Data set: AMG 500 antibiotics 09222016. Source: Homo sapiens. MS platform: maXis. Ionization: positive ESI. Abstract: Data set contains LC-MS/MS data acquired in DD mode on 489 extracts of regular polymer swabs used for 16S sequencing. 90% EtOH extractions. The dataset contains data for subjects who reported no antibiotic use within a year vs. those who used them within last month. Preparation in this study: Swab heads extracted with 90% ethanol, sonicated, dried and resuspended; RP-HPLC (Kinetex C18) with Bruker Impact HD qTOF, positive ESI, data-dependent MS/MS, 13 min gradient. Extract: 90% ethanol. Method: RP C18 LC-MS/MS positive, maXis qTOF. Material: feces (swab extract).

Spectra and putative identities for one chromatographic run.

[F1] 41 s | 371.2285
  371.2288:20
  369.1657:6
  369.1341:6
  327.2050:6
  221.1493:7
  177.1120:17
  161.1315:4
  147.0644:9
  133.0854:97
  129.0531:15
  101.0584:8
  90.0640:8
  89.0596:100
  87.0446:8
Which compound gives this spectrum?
Composition C16H35O9+; not identified further. Class: Organooxygen compounds. May be an in-source fragment. Confidence 0.99.
Assigned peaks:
- 89.0596 C4H9O2+
- 101.0584 C5H9O2+
- 129.0531 C6H9O3+
- 133.0854 C6H13O3+
- 147.0644 C6H11O4+
- 161.1315 C12H17+
- 177.1120 C8H17O4+ loss of C8H18O5
- 371.2288 C16H35O9+ (precursor)

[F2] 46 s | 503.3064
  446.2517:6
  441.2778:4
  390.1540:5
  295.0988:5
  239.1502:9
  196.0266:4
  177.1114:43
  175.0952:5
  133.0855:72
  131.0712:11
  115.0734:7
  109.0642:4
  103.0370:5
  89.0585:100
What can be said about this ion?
Composition C22H47O12+; not identified further. Class: Organooxygen compounds. May be an in-source fragment. Confidence 0.99.
Assigned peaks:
- 89.0585 C4H9O2+
- 109.0642 C7H9O+
- 133.0855 C6H13O3+
- 175.0952 C8H15O4+
- 177.1114 C8H17O4+

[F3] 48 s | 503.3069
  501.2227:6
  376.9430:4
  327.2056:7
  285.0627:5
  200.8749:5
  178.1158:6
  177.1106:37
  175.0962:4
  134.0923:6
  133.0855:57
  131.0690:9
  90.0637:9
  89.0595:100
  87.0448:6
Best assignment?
Composition C22H47O12+; not identified further. Class: Organooxygen compounds. May be an in-source fragment. Confidence 0.99.
Assigned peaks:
- 89.0595 C4H9O2+
- 131.0690 C6H11O3+
- 133.0855 C6H13O3+
- 175.0962 C8H15O4+
- 177.1106 C8H17O4+

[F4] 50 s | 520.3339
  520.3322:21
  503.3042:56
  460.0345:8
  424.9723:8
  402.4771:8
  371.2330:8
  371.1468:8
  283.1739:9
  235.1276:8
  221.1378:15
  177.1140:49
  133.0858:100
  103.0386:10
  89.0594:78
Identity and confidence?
Composition C22H50NO12+; not identified further. Class: Organooxygen compounds. Confidence 0.90.
Assigned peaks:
- 89.0594 C4H9O2+
- 103.0386 C4H7O3+
- 133.0858 C6H13O3+
- 177.1140 C11H15NO+•
- 221.1378 C10H21O5+
- 283.1739 C12H27O7+
- 503.3042 C22H47O12+ loss of NH3
- 520.3322 C22H50NO12+ (precursor)

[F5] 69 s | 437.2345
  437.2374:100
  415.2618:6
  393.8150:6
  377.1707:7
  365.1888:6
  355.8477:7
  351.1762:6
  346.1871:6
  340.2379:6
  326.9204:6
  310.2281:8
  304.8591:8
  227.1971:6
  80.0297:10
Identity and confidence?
No annotation.

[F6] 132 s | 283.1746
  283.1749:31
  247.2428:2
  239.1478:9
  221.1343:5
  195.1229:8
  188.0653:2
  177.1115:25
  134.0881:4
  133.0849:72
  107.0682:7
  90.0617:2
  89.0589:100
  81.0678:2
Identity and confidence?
Level 2: Hexaethylene glycol | C12H26O7 | [M+H]+ | OCCOCCOCCOCCOCCOCCO. Class: Organic oxygen compounds / Organooxygen compounds.
Assigned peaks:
- 89.0589 C4H9O2+ (*CCOCCO)
- 133.0849 C6H13O3+ (*CCOCCOCCO)
- 177.1115 C8H17O4+ (*CCOCCOCCOCCO)
- 239.1478 C10H23O6+ loss of C2H4O
- 283.1749 C12H27O7+ (precursor)

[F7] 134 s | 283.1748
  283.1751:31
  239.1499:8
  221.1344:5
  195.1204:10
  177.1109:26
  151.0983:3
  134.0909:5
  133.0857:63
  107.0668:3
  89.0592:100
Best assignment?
[M+H]+, C12H26O7, O(CCO)CCOCCOCCOCCOCCO, Hexaethylene glycol [level 2]. Class: Organooxygen compounds.
Assigned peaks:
- 89.0592 C4H9O2+ (*CCOCCO)
- 133.0857 C6H13O3+ (*CCOCCOCCO)
- 177.1109 C8H17O4+ (*CCOCCOCCOCCO)
- 283.1751 C12H27O7+ (precursor)

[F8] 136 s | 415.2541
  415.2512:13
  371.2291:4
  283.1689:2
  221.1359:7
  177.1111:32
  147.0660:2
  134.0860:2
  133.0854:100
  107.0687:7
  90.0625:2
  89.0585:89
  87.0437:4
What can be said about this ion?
C18H38O10, seen as [M+H]+. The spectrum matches Nonaethylene glycol, OCCOCCOCCOCCOCCOCCOCCOCCOCCO (MSI level 2). Belongs to Organic oxygen compounds / Organooxygen compounds.
Assigned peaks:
- 87.0437 C4H7O2+
- 89.0585 C4H9O2+ (*CCOCCO)
- 107.0687 C4H11O3+ (*OCCOCCO)
- 133.0854 C6H13O3+ (*CCOCCOCCO)
- 177.1111 C8H17O4+ (*CCOCCOCCOCCO)
- 415.2512 C18H39O10+ (precursor)

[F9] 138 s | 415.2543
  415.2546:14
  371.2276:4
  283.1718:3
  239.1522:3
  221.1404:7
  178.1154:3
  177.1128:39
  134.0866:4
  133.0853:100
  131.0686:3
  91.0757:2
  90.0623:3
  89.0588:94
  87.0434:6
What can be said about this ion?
C18H38O10, seen as [M+H]+. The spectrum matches Nonaethylene glycol, C(COCCOCCOCCOCCOCCO)OCCOCCOCCO (MSI level 2). (Organic oxygen compounds / Organooxygen compounds).
Assigned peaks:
- 87.0434 C4H7O2+
- 89.0588 C4H9O2+ (*CCOCCO)
- 91.0757 C4H11O2+ (*CCOCCO)
- 131.0686 C6H11O3+
- 133.0853 C6H13O3+ (*CCOCCOCCO)
- 415.2546 C18H39O10+ (precursor)

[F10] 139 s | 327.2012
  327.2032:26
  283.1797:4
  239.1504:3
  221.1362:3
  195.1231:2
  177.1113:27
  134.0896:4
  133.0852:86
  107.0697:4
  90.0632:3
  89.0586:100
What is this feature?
Composition C14H31O8+; not identified further. Class: Organooxygen compounds. Confidence 1.00.
Assigned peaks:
- 89.0586 C4H9O2+
- 133.0852 C6H13O3+ loss of C8H18O5
- 177.1113 C8H17O4+ loss of C6H14O4
- 327.2032 C14H31O8+ (precursor)

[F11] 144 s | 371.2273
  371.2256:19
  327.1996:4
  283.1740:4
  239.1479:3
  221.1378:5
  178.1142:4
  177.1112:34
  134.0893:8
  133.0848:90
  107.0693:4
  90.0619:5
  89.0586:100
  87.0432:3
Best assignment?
Composition C16H35O9+; not identified further. Class: Organooxygen compounds. Confidence 0.99.
Assigned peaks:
- 89.0586 C4H9O2+
- 107.0693 C4H11O3+
- 133.0848 C6H13O3+
- 177.1112 C8H17O4+ loss of C8H18O5
- 221.1378 C10H21O5+ loss of C6H14O4
- 371.2256 C16H35O9+ (precursor)

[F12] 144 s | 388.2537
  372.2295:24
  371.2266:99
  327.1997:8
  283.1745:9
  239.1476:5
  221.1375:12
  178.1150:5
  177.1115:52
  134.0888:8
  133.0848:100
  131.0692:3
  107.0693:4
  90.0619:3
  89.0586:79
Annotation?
Octaethylene glycol, OCCOCCOCCOCCOCCOCCOCCOCCO; C16H34O9, [M+NH4]+. No standard was run. Class: Organooxygen compounds. Confidence 0.90.
Chance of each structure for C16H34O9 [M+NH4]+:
- Octaethylene glycol, OCCOCCOCCOCCOCCOCCOCCOCCO: 90%
- not listed: 10%
Assigned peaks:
- 89.0586 C4H9O2+ (*CCOCCO)
- 133.0848 C6H13O3+ (*CCOCCOCCO)
- 177.1115 C8H17O4+ (*CCOCCOCCOCCO)
- 239.1476 C10H23O6+ (*OCCOCCOCCOCCOCCO)
- 283.1745 C12H27O7+ (*OCCOCCOCCOCCOCCOCCO)
- 327.1997 C14H31O8+ (*OCCOCCOCCOCCOCCOCCOCCO)
- 371.2266 C16H35O9+ loss of NH3

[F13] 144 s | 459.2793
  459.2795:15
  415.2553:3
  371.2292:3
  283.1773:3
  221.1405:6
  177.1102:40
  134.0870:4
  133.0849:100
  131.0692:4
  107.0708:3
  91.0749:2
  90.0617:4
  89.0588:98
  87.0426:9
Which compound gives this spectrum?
Level 3: C20H42O11 | [M+H]+ | decaethylene glycol or isomer | OCCOCCOCCOCCOCCOCCOCCOCCOCCOCCO. Belongs to Organic oxygen compounds / Organooxygen compounds.
Assigned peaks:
- 87.0426 C4H7O2+
- 89.0588 C4H9O2+
- 91.0749 C4H11O2+
- 131.0692 C6H11O3+
- 133.0849 C6H13O3+
- 177.1102 C8H17O4+
- 459.2795 C20H43O11+ (precursor)

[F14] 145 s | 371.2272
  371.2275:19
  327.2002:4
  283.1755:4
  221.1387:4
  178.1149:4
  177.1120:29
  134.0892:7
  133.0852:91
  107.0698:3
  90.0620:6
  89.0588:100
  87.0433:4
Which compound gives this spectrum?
Composition C16H35O9+; not identified further. Class: Organooxygen compounds. Confidence 0.99.
Assigned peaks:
- 87.0433 C4H7O2+
- 89.0588 C4H9O2+
- 133.0852 C6H13O3+
- 177.1120 C8H17O4+ loss of C8H18O5
- 327.2002 C14H31O8+ loss of C2H4O
- 371.2275 C16H35O9+ (precursor)

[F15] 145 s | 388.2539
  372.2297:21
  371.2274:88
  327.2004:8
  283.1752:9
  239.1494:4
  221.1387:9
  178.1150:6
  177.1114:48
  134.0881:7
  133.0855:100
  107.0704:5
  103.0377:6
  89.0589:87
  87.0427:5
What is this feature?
Octaethylene glycol, OCCOCCOCCOCCOCCOCCOCCOCCO; C16H34O9, [M+NH4]+. No standard was run. Class: Organooxygen compounds. Confidence 0.90.
Chance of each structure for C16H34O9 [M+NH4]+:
- Octaethylene glycol, OCCOCCOCCOCCOCCOCCOCCOCCO: 90%
- not listed: 10%
Assigned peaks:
- 87.0427 C4H7O2+
- 89.0589 C4H9O2+ (*CCOCCO)
- 103.0377 C4H7O3+
- 107.0704 C4H11O3+ (*OCCOCCO)
- 133.0855 C6H13O3+ (*CCOCCOCCO)
- 177.1114 C8H17O4+ (*CCOCCOCCOCCO)
- 327.2004 C14H31O8+ (*OCCOCCOCCOCCOCCOCCOCCO)
- 371.2274 C16H35O9+ loss of NH3

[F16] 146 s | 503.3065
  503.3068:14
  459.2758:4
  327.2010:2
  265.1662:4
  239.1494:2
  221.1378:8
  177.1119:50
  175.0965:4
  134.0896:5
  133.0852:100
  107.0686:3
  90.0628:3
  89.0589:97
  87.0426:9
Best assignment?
Neutral formula C22H46O12 ([M+H]+); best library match undecaethylene glycol, SMILES OCCOCCOCCOCCOCCOCCOCCOCCOCCOCCOCCO. Compound class: Organic oxygen compounds > Organooxygen compounds.
Assigned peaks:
- 87.0426 C4H7O2+
- 89.0589 C4H9O2+ (*CCOCCO)
- 133.0852 C6H13O3+ (*CCOCCOCCO)
- 177.1119 C8H17O4+ (*CCOCCOCCOCCO)
- 221.1378 C10H21O5+ (*CCOCCOCCOCCOCCO)
- 327.2010 C14H31O8+ (*OCCOCCOCCOCCOCCOCCOCCO)
- 503.3068 C22H47O12+ (precursor)

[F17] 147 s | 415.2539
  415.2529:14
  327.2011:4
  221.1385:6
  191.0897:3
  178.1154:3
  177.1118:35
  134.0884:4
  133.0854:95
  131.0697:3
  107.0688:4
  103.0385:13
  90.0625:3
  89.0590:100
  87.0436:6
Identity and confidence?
Nonaethylene glycol, C18H38O10, [M+H]+, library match (level 2). SMILES OCCOCCOCCOCCOCCOCCOCCOCCOCCO. Belongs to Organic oxygen compounds / Organooxygen compounds.
Assigned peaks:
- 87.0436 C4H7O2+
- 89.0590 C4H9O2+ (*CCOCCO)
- 107.0688 C4H11O3+ (*OCCOCCO)
- 131.0697 C6H11O3+
- 133.0854 C6H13O3+ (*CCOCCOCCO)
- 177.1118 C8H17O4+ (*CCOCCOCCOCCO)
- 327.2011 C14H31O8+ (*OCCOCCOCCOCCOCCOCCOCCO)
- 415.2529 C18H39O10+ (precursor)

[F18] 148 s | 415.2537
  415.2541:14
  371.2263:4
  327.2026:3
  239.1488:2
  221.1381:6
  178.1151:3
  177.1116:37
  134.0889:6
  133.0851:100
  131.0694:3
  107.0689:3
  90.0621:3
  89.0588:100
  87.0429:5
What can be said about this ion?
Putatively Nonaethylene glycol (C18H38O10, [M+H]+): OCCOCCOCCOCCOCCOCCOCCOCCOCCO Stereochemistry is not determined. Compound class: Organic oxygen compounds / Organooxygen compounds.
Assigned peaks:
- 87.0429 C4H7O2+
- 89.0588 C4H9O2+ (*CCOCCO)
- 107.0689 C4H11O3+ (*OCCOCCO)
- 131.0694 C6H11O3+
- 133.0851 C6H13O3+ (*CCOCCOCCO)
- 177.1116 C8H17O4+ (*CCOCCOCCOCCO)
- 221.1381 C10H21O5+ (*CCOCCOCCOCCOCCO)
- 239.1488 C10H23O6+ (*OCCOCCOCCOCCOCCO)
- 371.2263 C16H35O9+ loss of C2H4O
- 415.2541 C18H39O10+ (precursor)

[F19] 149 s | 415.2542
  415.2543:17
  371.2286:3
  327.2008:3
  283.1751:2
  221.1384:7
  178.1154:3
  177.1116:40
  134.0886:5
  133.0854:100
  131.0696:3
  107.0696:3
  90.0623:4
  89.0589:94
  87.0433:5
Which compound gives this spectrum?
[M+H]+ of Nonaethylene glycol (C18H38O10); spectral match. OCCOCCOCCOCCOCCOCCOCCOCCOCCO. Compound class: Organic oxygen compounds > Organooxygen compounds.
Assigned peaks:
- 87.0433 C4H7O2+
- 89.0589 C4H9O2+ (*CCOCCO)
- 107.0696 C4H11O3+ (*OCCOCCO)
- 131.0696 C6H11O3+
- 133.0854 C6H13O3+ (*CCOCCOCCO)
- 177.1116 C8H17O4+ (*CCOCCOCCOCCO)
- 327.2008 C14H31O8+ (*OCCOCCOCCOCCOCCOCCOCCO)
- 415.2543 C18H39O10+ (precursor)

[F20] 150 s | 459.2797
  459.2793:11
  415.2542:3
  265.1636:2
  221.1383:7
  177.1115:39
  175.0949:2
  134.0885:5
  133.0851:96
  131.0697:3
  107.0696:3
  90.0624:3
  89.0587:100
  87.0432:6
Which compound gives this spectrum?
Tentative: decaethylene glycol (C20H42O11, [M+H]+), O(CCOCCOCCOCCO)CCOCCOCCOCCOCCOCCO, or a close isomer. (Organic oxygen compounds > Organooxygen compounds).
Assigned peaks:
- 87.0432 C4H7O2+
- 89.0587 C4H9O2+
- 107.0696 C4H11O3+
- 131.0697 C6H11O3+
- 133.0851 C6H13O3+
- 175.0949 C8H15O4+
- 177.1115 C8H17O4+
- 265.1636 C12H25O6+ loss of C8H18O5
- 459.2793 C20H43O11+ (precursor)

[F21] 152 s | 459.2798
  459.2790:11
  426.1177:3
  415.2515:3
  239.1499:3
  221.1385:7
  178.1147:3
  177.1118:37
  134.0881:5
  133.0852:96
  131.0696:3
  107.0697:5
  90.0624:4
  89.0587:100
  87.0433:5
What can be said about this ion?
Formula C20H42O11, ion [M+H]+. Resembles decaethylene glycol (C(COCCOCCOCCO)OCCOCCOCCOCCOCCOCCO) but not peak for peak; possibly an isomer. Belongs to Organic oxygen compounds > Organooxygen compounds.
Assigned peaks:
- 87.0433 C4H7O2+
- 89.0587 C4H9O2+
- 107.0697 C4H11O3+
- 131.0696 C6H11O3+
- 133.0852 C6H13O3+
- 177.1118 C8H17O4+
- 415.2515 C18H39O10+ loss of C2H4O
- 459.2790 C20H43O11+ (precursor)

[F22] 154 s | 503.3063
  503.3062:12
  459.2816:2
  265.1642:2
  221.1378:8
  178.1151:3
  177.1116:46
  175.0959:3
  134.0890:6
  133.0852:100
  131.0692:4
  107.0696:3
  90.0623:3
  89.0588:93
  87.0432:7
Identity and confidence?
Level 2: undecaethylene glycol | C22H46O12 | [M+H]+ | OCCOCCOCCOCCOCCOCCOCCOCCOCCOCCOCCO. Class: Organic oxygen compounds / Organooxygen compounds.
Assigned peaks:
- 87.0432 C4H7O2+
- 89.0588 C4H9O2+ (*CCOCCO)
- 107.0696 C4H11O3+ (*OCCOCCO)
- 131.0692 C6H11O3+
- 133.0852 C6H13O3+ (*CCOCCOCCO)
- 175.0959 C8H15O4+
- 177.1116 C8H17O4+ (*CCOCCOCCOCCO)
- 221.1378 C10H21O5+ (*CCOCCOCCOCCOCCO)
- 265.1642 C12H25O6+ (*CCOCCOCCOCCOCCOCCO)
- 503.3062 C22H47O12+ (precursor)

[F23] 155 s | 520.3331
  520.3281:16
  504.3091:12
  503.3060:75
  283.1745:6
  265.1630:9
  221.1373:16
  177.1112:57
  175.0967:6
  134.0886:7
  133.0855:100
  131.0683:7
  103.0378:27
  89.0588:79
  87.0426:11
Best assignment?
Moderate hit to undecaethylene glycol, OCCOCCOCCOCCOCCOCCOCCOCCOCCOCCOCCO; C22H46O12 as [M+NH4]+. The formula is firmer than the structure. Compound class: Organooxygen compounds.
Assigned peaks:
- 87.0426 C4H7O2+
- 89.0588 C4H9O2+
- 133.0855 C6H13O3+
- 177.1112 C8H17O4+
- 221.1373 C10H21O5+
- 503.3060 C22H47O12+ loss of NH3

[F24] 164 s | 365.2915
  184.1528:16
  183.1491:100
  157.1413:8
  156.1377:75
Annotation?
Composition C20H37N4O2+; not identified further. Confidence 0.97.
Assigned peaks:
- 156.1377 C9H18NO+
- 183.1491 C10H19N2O+ loss of C10H18N2O

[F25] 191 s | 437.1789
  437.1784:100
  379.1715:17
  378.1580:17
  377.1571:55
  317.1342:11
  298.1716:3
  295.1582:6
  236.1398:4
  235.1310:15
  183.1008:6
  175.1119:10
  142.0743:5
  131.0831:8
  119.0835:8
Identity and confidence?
Ion C20H30NaO9+, likely [M+Na]+ of C20H30O9; structure open. Class: Carboxylic acids and derivatives. Confidence 0.94.
Chance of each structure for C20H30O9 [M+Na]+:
- C=C(CCOC(C)=O)CC1CC(OC(C)=O)C(OC(C)=O)C(CCOC(C)=O)O1: 11%
- CC(=O)OC(C)CC(CC(CC1CC2CC(CC(=O)O2)O1)OC(C)=O)OC(C)=O (in silico): 9%
- CC(=O)OC(C)CC(CC(CC1CC(OC(C)=O)C=CO1)OC(C)=O)OC(C)=O (in silico): 5%
- C=CC(CC(COC(C)=O)OC(C)=O)OC(C=C)CC(COC(C)=O)OC(C)=O: 4%
- not listed: 71%
Assigned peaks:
- 183.1008 C10H15O3+
- 235.1310 C14H19O3+
- 317.1342 C16H22NaO5+ loss of C4H8O4
- 377.1571 C20H25O7+ loss of H5NaO2
- 437.1784 C20H30NaO9+ (precursor)

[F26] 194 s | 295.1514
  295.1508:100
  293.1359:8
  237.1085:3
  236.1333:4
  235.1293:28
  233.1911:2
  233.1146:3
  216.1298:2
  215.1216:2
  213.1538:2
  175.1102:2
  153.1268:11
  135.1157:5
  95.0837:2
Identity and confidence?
Ion C14H24NaO5+, likely [M+Na]+ of C14H24O5; structure open. Confidence 0.91.
Chance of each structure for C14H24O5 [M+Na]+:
- CC(=O)OC1CC(C(C)(C)O)C(OC(C)=O)CC1C: 32%
- CC(=O)OCC(C)C1OCC(OC(C)=O)C(C)C1C: 5%
- CCC1(C(C)C)OC(OC(C)=O)C(OC(C)=O)C1C: 5%
- [(3R,4S)-2-acetyloxy-4,5,5-triethyloxolan-3-yl] acetate, CCC1C(OC(C)=O)C(OC(C)=O)OC1(CC)CC: 4%
- not listed: 54%
Assigned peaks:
- 135.1157 C10H15+ loss of C4H9NaO5
- 153.1268 C10H17O+ loss of C4H7NaO4
- 175.1102 C12H15O+ loss of C2H9NaO4
- 233.1146 C12H18NaO3+ loss of C2H6O2
- 235.1293 C12H20NaO3+ loss of C2H4O2
- 237.1085 C11H18NaO4+ loss of C3H6O
- 295.1508 C14H24NaO5+ (precursor)

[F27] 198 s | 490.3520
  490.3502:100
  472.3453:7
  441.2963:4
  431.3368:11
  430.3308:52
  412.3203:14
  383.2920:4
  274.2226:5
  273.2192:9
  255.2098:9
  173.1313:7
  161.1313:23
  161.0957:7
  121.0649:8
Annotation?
Composition C29H48NO5+; not identified further. Class: Steroids and steroid derivatives. Confidence 1.00.
Assigned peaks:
- 121.0649 C8H9O+
- 161.0957 C11H13O+
- 161.1313 C12H17+
- 173.1313 C13H17+
- 255.2098 C19H27+
- 273.2192 C19H29O+
- 383.2920 C26H39O2+ loss of C3H9NO3
- 412.3203 C27H42NO2+ loss of C2H6O3
- 430.3308 C27H44NO3+ loss of C2H4O2
- 441.2963 C28H41O4+ loss of CH7NO
- 490.3502 C29H48NO5+ (precursor)

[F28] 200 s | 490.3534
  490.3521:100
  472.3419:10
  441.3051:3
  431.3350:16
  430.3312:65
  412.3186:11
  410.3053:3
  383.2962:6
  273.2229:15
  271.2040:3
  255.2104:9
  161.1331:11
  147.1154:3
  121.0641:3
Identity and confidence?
Ion C29H48NO5+, likely [M+H]+ of C29H47NO5; structure open. Class: Steroids and steroid derivatives. Confidence 0.93.
Chance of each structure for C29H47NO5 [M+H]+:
- CC(=O)OC1CC(CO)CNC12OC1CC3C4CCC5CC(O)CCC5(C)C4CCC3(C)C1C2C (in silico): 15%
- CC(=O)OC1CCC2(C)C(CCC3C2CCC2(C)C3CC3OC4(NCC(CO)CC4O)C(C)C32)C1 (in silico): 3%
- not listed: 82%
Assigned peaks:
- 121.0641 C8H9O+
- 147.1154 C11H15+
- 255.2104 C19H27+
- 271.2040 C19H27O+
- 412.3186 C27H42NO2+ loss of C2H6O3
- 430.3312 C27H44NO3+ loss of C2H4O2
- 472.3419 C29H46NO4+ loss of H2O
- 490.3521 C29H48NO5+ (precursor)

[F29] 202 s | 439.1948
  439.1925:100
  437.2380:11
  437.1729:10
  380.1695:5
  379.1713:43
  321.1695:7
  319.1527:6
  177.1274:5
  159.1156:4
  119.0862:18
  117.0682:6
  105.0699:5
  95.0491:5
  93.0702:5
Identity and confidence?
Ion C20H32NaO9+, likely [M+Na]+ of C20H32O9; structure open. Class: Carboxylic acids and derivatives. Confidence 0.93.
Chance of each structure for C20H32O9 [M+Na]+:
- CCCCC(OC(C)=O)C(OC(C)=O)C(OC(C)=O)C(CCCC=O)OC(C)=O: 8%
- CC(=O)OC(C)CC(CC(CC1CC(OC(C)=O)CCO1)OC(C)=O)OC(C)=O: 7%
- not listed: 85%
Assigned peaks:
- 93.0702 C7H9+
- 95.0491 C6H7O+
- 105.0699 C8H9+
- 159.1156 C12H15+
- 319.1527 C18H23O5+ loss of C2H9NaO4
- 321.1695 C18H25O5+ loss of C2H7NaO4
- 379.1713 C18H28NaO7+ loss of C2H4O2
- 439.1925 C20H32NaO9+ (precursor)

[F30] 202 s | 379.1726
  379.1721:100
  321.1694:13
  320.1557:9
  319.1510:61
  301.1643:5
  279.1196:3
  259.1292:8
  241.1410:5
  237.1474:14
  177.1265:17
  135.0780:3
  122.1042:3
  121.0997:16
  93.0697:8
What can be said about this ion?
Ion C18H28NaO7+, likely [M+Na]+ of C18H28O7; structure open. Class: Carboxylic acids and derivatives. Confidence 0.97.
Assigned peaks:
- 93.0697 C7H9+
- 121.0997 C9H13+
- 135.0780 C7H12NaO+
- 177.1265 C12H17O+
- 237.1474 C14H21O3+ loss of C4H7NaO4
- 241.1410 C13H21O4+ loss of C5H7NaO3
- 259.1292 C14H20NaO3+ loss of C4H8O4
- 301.1643 C15H25O6+ loss of C3H3NaO
- 321.1694 C18H25O5+ loss of H3NaO2
- 379.1721 C18H28NaO7+ (precursor)

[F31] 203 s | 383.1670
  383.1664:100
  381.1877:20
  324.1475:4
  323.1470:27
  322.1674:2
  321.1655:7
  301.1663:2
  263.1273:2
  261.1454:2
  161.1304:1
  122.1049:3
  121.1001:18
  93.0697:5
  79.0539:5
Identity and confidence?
Ion C17H28NaO8+, likely [M+Na]+ of C17H28O8; structure open. Class: Carboxylic acids and derivatives. Confidence 0.97.
Chance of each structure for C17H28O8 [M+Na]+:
- 4,6,8-triacetyloxynonan-2-yl acetate, CC(=O)OC(C)CC(CC(CC(C)OC(C)=O)OC(C)=O)OC(C)=O: 25%
- [5-acetyloxy-3,3-bis(2-acetyloxyethyl)pentyl] acetate, CC(=O)OCCC(CCOC(C)=O)(CCOC(C)=O)CCOC(C)=O: 23%
- [(2R,3R,4R,5S)-3,4,5-triacetyloxynonan-2-yl] acetate, CCCCC(OC(C)=O)C(OC(C)=O)C(OC(C)=O)C(C)OC(C)=O: 8%
- not listed: 44%
Assigned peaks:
- 79.0539 C6H7+
- 93.0697 C7H9+
- 121.1001 C9H13+
- 261.1454 C14H22NaO3+ loss of C3H6O5
- 263.1273 C15H19O4+ loss of C2H9NaO4
- 321.1655 C16H26NaO5+ loss of CH2O3
- 323.1470 C17H23O6+ loss of H5NaO2
- 383.1664 C17H28NaO8+ (precursor)

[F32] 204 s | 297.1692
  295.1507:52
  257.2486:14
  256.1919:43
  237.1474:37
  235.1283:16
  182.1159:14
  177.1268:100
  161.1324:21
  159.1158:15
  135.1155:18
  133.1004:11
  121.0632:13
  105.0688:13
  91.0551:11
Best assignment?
Composition C16H25O5+; not identified further. Confidence 0.91.
Chance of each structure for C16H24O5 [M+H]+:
- Talaperoxide A, CC(=O)OC1CCC23CC1OOC2(C)C(=O)CCC3(C)C: 8%
- CC(=O)OC1C=C2C(C)CCC(O)C2(C)CC1OC(C)=O (in silico): 4%
- not listed: 88%
Assigned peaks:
- 105.0688 C8H9+ loss of C8H16O5
- 121.0632 C8H9O+ loss of C8H16O4
- 133.1004 C10H13+ loss of C6H12O5
- 135.1155 C10H15+ loss of C6H10O5
- 159.1158 C12H15+ loss of C4H10O5
- 161.1324 C12H17+ loss of C4H8O5
- 177.1268 C12H17O+ loss of C4H8O4
- 237.1474 C14H21O3+ loss of C2H4O2

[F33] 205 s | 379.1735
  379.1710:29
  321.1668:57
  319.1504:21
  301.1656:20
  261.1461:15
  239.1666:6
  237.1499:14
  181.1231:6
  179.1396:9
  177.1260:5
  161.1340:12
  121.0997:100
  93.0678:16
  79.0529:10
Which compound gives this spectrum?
Ion C18H28NaO7+, likely [M+Na]+ of C18H28O7; structure open. Class: Carboxylic acids and derivatives. Confidence 0.94.
Assigned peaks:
- 79.0529 C6H7+
- 121.0997 C9H13+
- 177.1260 C12H17O+
- 179.1396 C10H20NaO+
- 261.1461 C16H21O3+ loss of C2H7NaO4
- 319.1504 C16H24NaO5+ loss of C2H4O2
- 379.1710 C18H28NaO7+ (precursor)
